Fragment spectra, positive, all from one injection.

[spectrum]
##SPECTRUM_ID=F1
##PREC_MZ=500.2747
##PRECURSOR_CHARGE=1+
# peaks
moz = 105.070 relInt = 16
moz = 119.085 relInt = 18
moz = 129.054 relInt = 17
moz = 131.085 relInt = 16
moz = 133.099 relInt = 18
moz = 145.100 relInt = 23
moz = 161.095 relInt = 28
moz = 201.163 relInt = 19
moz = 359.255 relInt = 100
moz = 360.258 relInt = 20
Ion formula C25H43NO7P+; adduct and structure open. Likely class: Glycerophospholipids. (p = 1.00). Retention time: 307 s.
Peak formulas, by exact mass: 105.070 C8H9+; 119.085 C9H11+; 129.054 C6H9O3+; 131.085 C10H11+; 133.099 C10H13+; 145.100 C11H13+; 161.095 C11H13O+; 201.163 C15H21+; 359.255 C23H35O3+

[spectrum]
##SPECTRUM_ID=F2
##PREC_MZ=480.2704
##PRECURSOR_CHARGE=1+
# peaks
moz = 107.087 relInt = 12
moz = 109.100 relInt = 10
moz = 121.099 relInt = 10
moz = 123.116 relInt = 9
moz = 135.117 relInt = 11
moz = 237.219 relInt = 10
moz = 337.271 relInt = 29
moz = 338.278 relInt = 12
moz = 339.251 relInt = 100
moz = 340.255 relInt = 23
Ion formula C22H43NO8P+; adduct and structure open. Likely class: Glycerophospholipids. (p = 0.97). Retention time: 340 s.
Peak formulas, by exact mass: 107.087 C8H11+; 109.100 C8H13+; 121.099 C9H13+; 123.116 C9H15+; 135.117 C10H15+; 237.219 C16H29O+; 337.271 C21H37O3+; 339.251 C20H35O4+

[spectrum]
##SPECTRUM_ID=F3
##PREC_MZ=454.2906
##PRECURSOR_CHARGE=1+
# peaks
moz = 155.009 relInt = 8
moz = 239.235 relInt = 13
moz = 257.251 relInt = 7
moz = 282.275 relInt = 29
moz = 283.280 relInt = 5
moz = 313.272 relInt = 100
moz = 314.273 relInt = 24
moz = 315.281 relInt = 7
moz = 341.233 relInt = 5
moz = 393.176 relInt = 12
Ion formula C21H45NO7P+; adduct and structure open. Likely class: Glycerophospholipids. (p = 1.00). Retention time: 352 s.
Peak formulas, by exact mass: 155.009 C3H8O5P+; 239.235 C16H31O+; 313.272 C19H37O3+

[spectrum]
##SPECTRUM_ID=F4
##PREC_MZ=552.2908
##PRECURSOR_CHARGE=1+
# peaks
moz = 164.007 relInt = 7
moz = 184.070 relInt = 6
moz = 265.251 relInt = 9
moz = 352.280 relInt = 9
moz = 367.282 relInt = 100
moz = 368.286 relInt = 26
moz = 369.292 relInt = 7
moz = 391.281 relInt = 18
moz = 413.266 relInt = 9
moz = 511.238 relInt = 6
Ion formula C25H47NO10P+; adduct and structure open. Likely class: Glycerophospholipids. (p = 0.98). Retention time: 380 s.
Peak formulas, by exact mass: 265.251 C18H33O+; 367.282 C22H39O4+; 391.281 C24H39O4+; 413.266 C19H42O7P+

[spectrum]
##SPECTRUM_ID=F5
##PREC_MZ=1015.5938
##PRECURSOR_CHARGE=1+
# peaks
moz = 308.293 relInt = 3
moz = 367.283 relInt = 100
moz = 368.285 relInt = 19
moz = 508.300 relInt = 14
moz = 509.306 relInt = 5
Ion formula C48H93N2O16P2+; adduct and structure open. Likely class: Glycerophospholipids. (p = 0.97). Retention time: 391 s.
Candidates for C24H46NO8P [2M+H]+, with the chance of each: CCCCCCCCC=CCCCCCCCC(=O)OCC(COP(=O)(O)OCCN)OC=O (in silico) 0.13; CCCCCCCCC=CCCCCCCCC(=O)OC(COC=O)COP(=O)(O)OCCN (in silico) 0.08; not listed 0.79

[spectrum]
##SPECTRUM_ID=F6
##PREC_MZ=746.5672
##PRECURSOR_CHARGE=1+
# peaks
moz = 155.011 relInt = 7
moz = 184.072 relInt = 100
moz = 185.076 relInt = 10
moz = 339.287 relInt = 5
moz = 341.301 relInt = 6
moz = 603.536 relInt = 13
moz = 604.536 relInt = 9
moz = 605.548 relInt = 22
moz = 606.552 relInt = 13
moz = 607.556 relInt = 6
Ion formula C41H81NO8P+; adduct and structure open. Likely class: Glycerophospholipids. (p = 0.94). Retention time: 595 s.
Peak formulas, by exact mass: 339.287 C21H39O3+; 341.301 C21H41O3+; 603.536 C39H71O4+; 604.536 C35H75NO4P+; 605.548 C39H73O4+; 606.552 C35H77NO4P+

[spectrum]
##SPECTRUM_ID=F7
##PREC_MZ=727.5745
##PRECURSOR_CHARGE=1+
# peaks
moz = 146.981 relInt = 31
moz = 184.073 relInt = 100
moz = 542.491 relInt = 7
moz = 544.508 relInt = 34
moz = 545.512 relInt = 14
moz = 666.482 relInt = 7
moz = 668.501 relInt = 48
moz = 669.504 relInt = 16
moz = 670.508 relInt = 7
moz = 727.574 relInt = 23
Ion formula C39H81N2NaO6P+; adduct and structure open. (p = 0.92). Retention time: 667 s.
Peak formulas, by exact mass: 668.501 C36H72NNaO6P+ (loss of C3H9N); 727.574 precursor

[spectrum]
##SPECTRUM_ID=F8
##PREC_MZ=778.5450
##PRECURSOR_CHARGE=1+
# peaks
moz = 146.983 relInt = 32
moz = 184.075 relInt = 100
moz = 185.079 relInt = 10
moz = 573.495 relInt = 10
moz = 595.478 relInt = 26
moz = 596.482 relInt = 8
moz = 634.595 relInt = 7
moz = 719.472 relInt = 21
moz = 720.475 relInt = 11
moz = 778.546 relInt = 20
Likely formula C44H76NO8P ([M+H]+, ion C44H77NO8P+). Likely class: Glycerophospholipids. (p = 0.95). Retention time: 690 s.
Peak formulas, by exact mass: 146.983 C4H4O4P+

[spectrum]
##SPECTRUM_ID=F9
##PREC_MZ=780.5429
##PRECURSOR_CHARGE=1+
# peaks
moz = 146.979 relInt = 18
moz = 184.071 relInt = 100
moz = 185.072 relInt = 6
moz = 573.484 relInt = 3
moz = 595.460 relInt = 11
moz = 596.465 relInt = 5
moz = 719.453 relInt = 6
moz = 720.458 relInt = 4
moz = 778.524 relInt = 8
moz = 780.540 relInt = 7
Likely formula C44H78NO8P ([M+H]+, ion C44H79NO8P+). Likely class: Glycerophospholipids. (p = 0.94). Retention time: 697 s.

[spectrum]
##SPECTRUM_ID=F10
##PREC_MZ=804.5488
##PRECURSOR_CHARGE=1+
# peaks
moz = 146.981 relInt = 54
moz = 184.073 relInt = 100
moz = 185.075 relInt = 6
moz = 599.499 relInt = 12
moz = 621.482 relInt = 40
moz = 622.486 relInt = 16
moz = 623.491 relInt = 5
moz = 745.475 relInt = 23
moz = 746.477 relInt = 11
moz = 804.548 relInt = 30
Ion formula C44H80NNaO8P+; adduct and structure open. Likely class: Glycerophospholipids. (p = 0.98). Retention time: 706 s.
Peak formulas, by exact mass: 146.981 C2H5NaO4P+; 745.475 C41H71NaO8P+ (loss of C3H9N); 804.548 precursor

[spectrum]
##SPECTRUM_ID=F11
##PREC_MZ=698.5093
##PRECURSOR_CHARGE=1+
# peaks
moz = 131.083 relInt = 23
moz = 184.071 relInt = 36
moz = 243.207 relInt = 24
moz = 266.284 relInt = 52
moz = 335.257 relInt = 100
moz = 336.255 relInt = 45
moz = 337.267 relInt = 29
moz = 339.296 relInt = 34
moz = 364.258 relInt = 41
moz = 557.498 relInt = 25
Ion formula C39H73NO7P+; adduct and structure open. Likely class: Glycerophospholipids. (p = 0.98). Retention time: 722 s.
Peak formulas, by exact mass: 266.284 C18H36N+; 335.257 C21H35O3+; 336.255 C20H34NO3+

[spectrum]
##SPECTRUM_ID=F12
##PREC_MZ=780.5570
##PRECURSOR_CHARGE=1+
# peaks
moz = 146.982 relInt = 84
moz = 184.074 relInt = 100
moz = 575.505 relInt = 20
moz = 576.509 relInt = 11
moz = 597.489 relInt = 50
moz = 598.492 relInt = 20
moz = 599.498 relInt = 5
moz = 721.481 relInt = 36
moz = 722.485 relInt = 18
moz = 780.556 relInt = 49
Ion formula C42H80NNaO8P+; adduct and structure open. Likely class: Glycerophospholipids. This ion alone may not settle the call. (p = 0.91). Retention time: 734 s.
Peak formulas, by exact mass: 721.481 C39H71NaO8P+ (loss of C3H9N); 780.556 precursor

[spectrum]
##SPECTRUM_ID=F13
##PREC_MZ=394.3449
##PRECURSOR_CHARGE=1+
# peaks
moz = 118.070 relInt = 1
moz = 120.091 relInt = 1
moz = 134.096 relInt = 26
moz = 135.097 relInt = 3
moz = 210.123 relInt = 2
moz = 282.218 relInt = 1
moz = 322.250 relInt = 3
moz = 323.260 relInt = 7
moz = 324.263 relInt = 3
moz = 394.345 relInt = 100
Likely formula C28H43N ([M+H]+, ion C28H44N+). Likely class: Benzene and substituted derivatives. (p = 0.90). Retention time: 741 s.
Candidates for C28H43N [M+H]+, with the chance of each: DODPA, CC(C)(C)CC(C)(C)c1ccc(Nc2ccc(C(C)(C)CC(C)(C)C)cc2)cc1 0.30; CCC(C)CC(C)(C)c1ccc(Nc2ccc(C(C)(C)CC(C)(C)C)cc2)cc1 0.08; not listed 0.62
Peak formulas, by exact mass: 134.096 C9H12N+; 282.218 C20H28N+; 322.250 C23H32N+ (loss of C5H12); 394.345 precursor

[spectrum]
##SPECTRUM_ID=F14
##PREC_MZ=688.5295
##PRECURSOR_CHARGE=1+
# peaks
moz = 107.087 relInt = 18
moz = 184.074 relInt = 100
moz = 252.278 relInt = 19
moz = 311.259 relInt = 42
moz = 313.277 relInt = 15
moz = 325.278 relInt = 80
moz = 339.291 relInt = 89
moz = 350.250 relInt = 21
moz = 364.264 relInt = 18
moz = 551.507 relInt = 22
Ion formula C38H75NO7P+; adduct and structure open. Likely class: Glycerophospholipids. (p = 0.97). Retention time: 752 s.
Peak formulas, by exact mass: 107.087 C8H11+; 311.259 C19H35O3+; 339.291 C21H39O3+; 551.507 C35H67O4+

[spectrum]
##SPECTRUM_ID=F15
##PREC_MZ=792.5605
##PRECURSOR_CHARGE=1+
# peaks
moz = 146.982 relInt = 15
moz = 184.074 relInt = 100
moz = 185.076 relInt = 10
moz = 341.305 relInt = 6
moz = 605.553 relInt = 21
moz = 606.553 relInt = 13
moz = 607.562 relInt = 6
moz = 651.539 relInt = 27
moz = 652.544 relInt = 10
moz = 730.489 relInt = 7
Ion formula C45H79NO8P+; adduct and structure open. Likely class: Glycerophospholipids. (p = 0.97). Retention time: 753 s.
Peak formulas, by exact mass: 146.982 C4H4O4P+; 341.305 C21H41O3+; 605.553 C39H73O4+

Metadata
Source: Homo sapiens
Instrument: maXis
This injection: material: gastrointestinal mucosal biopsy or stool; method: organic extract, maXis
Project: Human dataset
